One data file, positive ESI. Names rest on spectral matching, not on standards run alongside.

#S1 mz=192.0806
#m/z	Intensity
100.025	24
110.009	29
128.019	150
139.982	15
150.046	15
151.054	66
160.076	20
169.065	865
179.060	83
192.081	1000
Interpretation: No annotation. Retention time: 5.9 min.

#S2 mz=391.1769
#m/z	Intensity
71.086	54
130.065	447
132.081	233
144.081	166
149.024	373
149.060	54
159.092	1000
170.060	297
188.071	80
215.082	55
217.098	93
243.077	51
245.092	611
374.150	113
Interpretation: H-trp-trp-oh, C22H22N4O3, [M+H]+, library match (level 2). SMILES NC(Cc1c[nH]c2ccccc12)C(=O)NC(Cc1c[nH]c2ccccc12)C(=O)O. Retention time: 5.3 min.

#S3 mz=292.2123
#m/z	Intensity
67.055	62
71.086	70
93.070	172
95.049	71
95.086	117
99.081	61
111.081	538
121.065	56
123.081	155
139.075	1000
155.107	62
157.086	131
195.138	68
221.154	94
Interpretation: Likely formula C14H26O5 ([M+NH4]+, ion C14H30NO5+). Retention time: 5.9 min.
Ranked candidates for C14H26O5 [M+NH4]+: CCCCCC(O)C1CC(O)C(CCCC(=O)O)O1 (15%); not listed (85%)

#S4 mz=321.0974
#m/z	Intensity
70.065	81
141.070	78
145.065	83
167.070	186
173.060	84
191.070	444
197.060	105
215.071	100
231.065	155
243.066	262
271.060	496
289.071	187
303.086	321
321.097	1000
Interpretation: Level 4: C16H16O7 | [M+H]+. Retention time: 4.8 min.

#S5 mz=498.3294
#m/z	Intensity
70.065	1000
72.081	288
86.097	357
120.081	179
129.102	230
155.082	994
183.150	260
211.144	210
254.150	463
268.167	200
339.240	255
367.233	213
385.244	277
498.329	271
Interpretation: Likely formula C24H43N5O6 ([M+H]+, ion C24H44N5O6+). Class: Polypeptides. Retention time: 5.0 min.

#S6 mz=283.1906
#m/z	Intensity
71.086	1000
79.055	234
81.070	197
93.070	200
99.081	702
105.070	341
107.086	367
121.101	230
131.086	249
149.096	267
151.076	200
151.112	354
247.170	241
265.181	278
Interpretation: The ion is C16H27O4+. Retention time: 5.7 min.

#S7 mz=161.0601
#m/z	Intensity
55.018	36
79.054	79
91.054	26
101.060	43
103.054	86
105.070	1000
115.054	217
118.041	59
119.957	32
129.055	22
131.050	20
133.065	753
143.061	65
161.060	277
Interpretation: The ion is C10H9O2+. Retention time: 4.7 min.

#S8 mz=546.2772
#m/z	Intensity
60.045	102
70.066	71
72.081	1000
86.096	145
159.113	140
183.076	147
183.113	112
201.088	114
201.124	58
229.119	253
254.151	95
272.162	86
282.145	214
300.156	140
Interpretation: Likely formula C23H39N5O10 ([M+H]+, ion C23H40N5O10+). Retention time: 4.7 min.

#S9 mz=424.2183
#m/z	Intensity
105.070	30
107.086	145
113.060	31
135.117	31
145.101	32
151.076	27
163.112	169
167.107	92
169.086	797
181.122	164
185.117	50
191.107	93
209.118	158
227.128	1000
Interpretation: Fragments: 227.128 C12H19O4+, 169.086 C9H13O3+, 163.112 C11H15O+. The ion is C18H34NO10+. Retention time: 5.5 min.

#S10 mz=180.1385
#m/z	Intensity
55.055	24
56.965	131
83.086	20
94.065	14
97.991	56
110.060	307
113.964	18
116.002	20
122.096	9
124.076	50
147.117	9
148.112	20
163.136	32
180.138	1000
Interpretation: The ion is C11H18NO+. Retention time: 5.7 min.

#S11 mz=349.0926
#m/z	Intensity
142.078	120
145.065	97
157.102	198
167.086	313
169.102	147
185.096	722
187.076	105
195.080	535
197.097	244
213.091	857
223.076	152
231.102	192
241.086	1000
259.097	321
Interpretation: Main product ions: 241.086 C15H13O3+, 213.091 C14H13O2+, 185.096 C13H13O+. Likely formula C17H16O8 ([M+H]+, ion C17H17O8+). Retention time: 5.2 min.
Ranked candidates for C17H16O8 [M+H]+: Lactucin 15-oxalate, C=C1C(=O)OC2C3C(COC(=O)C(=O)O)=CC(=O)C3=C(C)CC(O)C12 (14%); not listed (86%)

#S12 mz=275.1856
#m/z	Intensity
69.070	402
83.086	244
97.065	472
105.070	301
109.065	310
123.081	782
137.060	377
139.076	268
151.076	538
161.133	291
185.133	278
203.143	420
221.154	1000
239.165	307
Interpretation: Likely formula C14H26O5 ([M+H]+, ion C14H27O5+). Retention time: 5.6 min.

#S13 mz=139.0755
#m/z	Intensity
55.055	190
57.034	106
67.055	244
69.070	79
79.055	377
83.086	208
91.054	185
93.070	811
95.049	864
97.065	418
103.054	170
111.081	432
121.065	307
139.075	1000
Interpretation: The ion is C8H11O2+. Retention time: 5.9 min.

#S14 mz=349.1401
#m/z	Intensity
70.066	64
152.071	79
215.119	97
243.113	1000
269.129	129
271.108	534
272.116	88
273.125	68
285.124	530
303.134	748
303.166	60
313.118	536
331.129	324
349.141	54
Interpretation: Likely formula C17H20N2O6 ([M+H]+, ion C17H21N2O6+). Retention time: 4.9 min.

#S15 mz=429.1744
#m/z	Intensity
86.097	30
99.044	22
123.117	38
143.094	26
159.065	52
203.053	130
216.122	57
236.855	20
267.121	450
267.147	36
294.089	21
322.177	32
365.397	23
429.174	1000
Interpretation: Likely formula C18H30O10 ([M+Na]+, ion C18H30NaO10+). This ion alone may not settle the call. Retention time: 5.5 min.

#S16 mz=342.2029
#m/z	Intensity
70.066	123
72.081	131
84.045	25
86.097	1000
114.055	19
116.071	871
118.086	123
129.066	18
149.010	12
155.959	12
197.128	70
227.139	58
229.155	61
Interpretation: Main product ions: 116.071 C5H10NO2+, 86.097 C5H12N+. Likely formula C16H27N3O5 ([M+H]+, ion C16H28N3O5+). Retention time: 4.8 min.

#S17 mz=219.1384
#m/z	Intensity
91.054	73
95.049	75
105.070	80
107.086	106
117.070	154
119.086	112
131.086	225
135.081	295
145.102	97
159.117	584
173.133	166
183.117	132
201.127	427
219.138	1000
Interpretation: The ion is C14H19O2+. Retention time: 5.3 min.

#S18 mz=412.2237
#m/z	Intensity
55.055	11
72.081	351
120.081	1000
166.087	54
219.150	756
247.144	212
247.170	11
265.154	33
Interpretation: Likely formula C23H29N3O4 ([M+H]+, ion C23H30N3O4+). Retention time: 5.4 min.
Ranked candidates for C23H29N3O4 [M+H]+: Val-Phe-Phe, CC(C)C(N)C(=O)NC(Cc1ccccc1)C(=O)NC(Cc1ccccc1)C(=O)O (30%); Phe-Val-Phe, CC(C)C(NC(=O)C(N)Cc1ccccc1)C(=O)NC(Cc1ccccc1)C(=O)O (4%); not listed (66%)

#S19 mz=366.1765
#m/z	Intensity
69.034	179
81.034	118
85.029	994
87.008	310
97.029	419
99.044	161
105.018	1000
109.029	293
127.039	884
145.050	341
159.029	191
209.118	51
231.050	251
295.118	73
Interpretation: Likely formula C15H24O9 ([M+NH4]+, ion C15H28NO9+). Retention time: 5.7 min.
Ranked candidates for C15H24O9 [M+NH4]+: CCC=CCCOC1OC(COC(=O)CC(=O)O)C(O)C(O)C1O (43%); not listed (57%)

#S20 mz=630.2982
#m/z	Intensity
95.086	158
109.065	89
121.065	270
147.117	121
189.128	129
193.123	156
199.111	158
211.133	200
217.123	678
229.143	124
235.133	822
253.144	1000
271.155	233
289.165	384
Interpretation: Likely formula C26H44O16 ([M+NH4]+, ion C26H48NO16+). Retention time: 5.1 min.
Ranked candidates for C26H44O16 [M+NH4]+: CC(CC=CCC(C)C(CC(=O)O)OC1OC(CO)C(O)C(O)C1O)C(CC(=O)O)OC1OC(CO)C(O)C(O)C1O (17%); not listed (83%)

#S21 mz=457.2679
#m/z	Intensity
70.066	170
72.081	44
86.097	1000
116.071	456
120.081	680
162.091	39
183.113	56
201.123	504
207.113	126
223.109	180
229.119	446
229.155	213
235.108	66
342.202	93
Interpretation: Likely formula C21H36N4O7 ([M+H]+, ion C21H37N4O7+). Retention time: 4.8 min.

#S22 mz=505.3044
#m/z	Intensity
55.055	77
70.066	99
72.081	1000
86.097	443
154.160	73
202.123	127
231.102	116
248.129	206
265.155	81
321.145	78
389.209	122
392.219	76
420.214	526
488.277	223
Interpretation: The ion is C26H41N4O6+. Retention time: 4.8 min.

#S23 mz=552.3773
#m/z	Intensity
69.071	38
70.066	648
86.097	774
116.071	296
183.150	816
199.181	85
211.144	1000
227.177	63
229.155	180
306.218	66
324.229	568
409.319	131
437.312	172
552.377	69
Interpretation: Likely formula C28H49N5O6 ([M+H]+, ion C28H50N5O6+). Retention time: 5.6 min.
Ranked candidates for C28H49N5O6 [M+H]+: CC(C)CC(N)C(=O)N1CCCC1C(=O)NC(CC(C)C)C(=O)N1CCCC1C(=O)NC(CC(C)C)C(=O)O (22%); CCC(C)C(N)C(=O)N1CCCC1C(=O)NC(C(=O)N1CCCC1C(=O)NC(C(=O)O)C(C)CC)C(C)CC (in silico) (14%); not listed (64%)

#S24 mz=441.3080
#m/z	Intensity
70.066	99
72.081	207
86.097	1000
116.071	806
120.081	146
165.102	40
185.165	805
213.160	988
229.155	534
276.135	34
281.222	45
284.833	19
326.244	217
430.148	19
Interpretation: Fragment formulas: 326.244 C17H32N3O3+, 229.155 C11H21N2O3+, 213.160 C11H21N2O2+, 185.165 C10H21N2O+, 116.071 C5H10NO2+, 86.097 C5H12N+. Likely formula C22H40N4O5 ([M+H]+, ion C22H41N4O5+). Retention time: 5.0 min.

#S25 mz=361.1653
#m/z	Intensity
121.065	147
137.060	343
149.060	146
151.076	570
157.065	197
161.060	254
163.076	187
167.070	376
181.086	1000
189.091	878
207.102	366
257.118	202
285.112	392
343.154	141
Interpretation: The ion is C20H25O6+. Retention time: 5.4 min.

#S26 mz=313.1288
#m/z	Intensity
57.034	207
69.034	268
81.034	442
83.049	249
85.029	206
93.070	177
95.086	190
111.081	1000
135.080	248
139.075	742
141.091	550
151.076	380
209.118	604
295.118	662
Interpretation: Peaks explained: 139.075 C8H11O2+, 111.081 C7H11O+. The ion is C15H21O7+. Retention time: 5.7 min.

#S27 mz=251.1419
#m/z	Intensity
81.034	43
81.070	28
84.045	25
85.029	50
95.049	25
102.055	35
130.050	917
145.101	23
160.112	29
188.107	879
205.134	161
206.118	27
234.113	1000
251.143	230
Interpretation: No confident match or formula. Retention time: 5.7 min.

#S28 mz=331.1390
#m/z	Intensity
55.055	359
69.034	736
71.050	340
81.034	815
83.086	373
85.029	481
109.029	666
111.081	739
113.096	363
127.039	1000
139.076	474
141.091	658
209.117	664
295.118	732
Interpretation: Likely formula C15H22O8 ([M+H]+, ion C15H23O8+). Retention time: 5.7 min.

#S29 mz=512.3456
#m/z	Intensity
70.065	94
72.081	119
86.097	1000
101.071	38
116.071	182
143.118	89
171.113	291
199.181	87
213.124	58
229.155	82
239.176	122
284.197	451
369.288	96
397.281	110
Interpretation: Likely formula C25H45N5O6 ([M+H]+, ion C25H46N5O6+). Retention time: 4.9 min.

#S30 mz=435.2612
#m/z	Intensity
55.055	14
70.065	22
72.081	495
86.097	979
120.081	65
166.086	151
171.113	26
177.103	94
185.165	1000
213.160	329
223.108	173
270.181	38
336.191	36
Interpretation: Assigned ions: 213.160 C11H21N2O2+, 185.165 C10H21N2O+, 86.097 C5H12N+, 72.081 C4H10N+. Likely formula C22H34N4O5 ([M+H]+, ion C22H35N4O5+). Class: Polypeptides. Retention time: 4.8 min.

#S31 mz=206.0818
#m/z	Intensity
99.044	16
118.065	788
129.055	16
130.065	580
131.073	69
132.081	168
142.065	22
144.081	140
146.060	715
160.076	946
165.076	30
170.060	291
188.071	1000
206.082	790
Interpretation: Level 2: Indolelactic acid | C11H11NO3 | [M+H]+ | O=C(O)C(O)Cc1c[nH]c2ccccc12 Regioisomers cannot be ruled out by MS2. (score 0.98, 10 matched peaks). Retention time: 5.1 min.

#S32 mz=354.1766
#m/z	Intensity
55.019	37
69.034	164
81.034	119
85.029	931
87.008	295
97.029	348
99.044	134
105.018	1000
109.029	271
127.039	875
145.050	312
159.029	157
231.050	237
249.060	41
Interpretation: Likely formula C14H24O9 ([M+NH4]+, ion C14H28NO9+). Class: Fatty Acyls. Retention time: 5.2 min.
Ranked candidates for C14H24O9 [M+NH4]+: CC(C)CCOC1OC(COC(=O)CC(=O)O)C(O)C(O)C1O (in silico) (7%); CCCCCOC1OC(COC(=O)CC(=O)O)C(O)C(O)C1O (in silico) (5%); not listed (88%)

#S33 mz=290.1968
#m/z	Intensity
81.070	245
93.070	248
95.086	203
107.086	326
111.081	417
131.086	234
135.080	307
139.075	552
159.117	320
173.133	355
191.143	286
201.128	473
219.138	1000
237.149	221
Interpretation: Main product ions: 219.138 C14H19O2+, 201.128 C14H17O+, 173.133 C13H17+, 139.075 C8H11O2+, 111.081 C7H11O+, 107.086 C8H11+. Likely formula C14H24O5 ([M+NH4]+, ion C14H28NO5+). Retention time: 5.3 min.

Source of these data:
Instrument: Q Exactive
Run details: extract: methanol-water 1:1; material: Lettuce; method: reverse phase C18, positive ESI, Q Exactive
Dataset: Burger ingredients common human diet
Accession: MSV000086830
